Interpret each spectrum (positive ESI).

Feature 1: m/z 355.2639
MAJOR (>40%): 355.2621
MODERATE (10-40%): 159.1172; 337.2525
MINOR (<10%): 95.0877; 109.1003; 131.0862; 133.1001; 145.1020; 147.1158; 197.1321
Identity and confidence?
The ion is C24H35O2+. Estimated probability 1.00. Retention 3.6 min.
Peak formulas, by exact mass: 355.2621: C24H35O2+ (precursor); 337.2525: C24H33O+ loss of H2O; 197.1321: C15H17+; 159.1172: C12H15+; 147.1158: C11H15+; 145.1020: C11H13+; 133.1001: C10H13+; 131.0862: C10H11+; 109.1003: C8H13+

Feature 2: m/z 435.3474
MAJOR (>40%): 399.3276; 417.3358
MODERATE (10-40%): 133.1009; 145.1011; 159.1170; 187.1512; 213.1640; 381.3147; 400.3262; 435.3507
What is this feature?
The ion is C27H47O4+. Estimated probability 1.00. Retention 3.6 min.
Peak formulas, by exact mass: 435.3507: C27H47O4+ (precursor); 417.3358: C27H45O3+ loss of H2O; 399.3276: C27H43O2+ loss of 2 H2O; 381.3147: C27H41O+ loss of 3 H2O; 213.1640: C16H21+; 159.1170: C12H15+; 145.1011: C11H13+; 133.1009: C10H13+

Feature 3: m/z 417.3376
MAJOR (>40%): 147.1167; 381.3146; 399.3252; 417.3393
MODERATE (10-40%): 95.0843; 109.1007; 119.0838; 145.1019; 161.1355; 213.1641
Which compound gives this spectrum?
The ion is C27H45O3+. Estimated probability 1.00. Retention 3.6 min.
Peak formulas, by exact mass: 417.3393: C27H45O3+ (precursor); 399.3252: C27H43O2+ loss of H2O; 381.3146: C27H41O+ loss of 2 H2O; 213.1641: C16H21+; 147.1167: C11H15+; 145.1019: C11H13+; 109.1007: C8H13+

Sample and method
Source: Homo sapiens
Mass spectrometer: maXis
Preparation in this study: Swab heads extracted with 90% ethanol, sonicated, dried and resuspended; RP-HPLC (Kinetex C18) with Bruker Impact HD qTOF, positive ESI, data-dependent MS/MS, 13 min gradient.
Run details: method: RP C18 LC-MS/MS positive, maXis qTOF; extract: 90% ethanol; material: feces (swab extract)
Title: AMG 500 antibiotics 09222016
Keywords: Fecal, American Gut, antibiotic
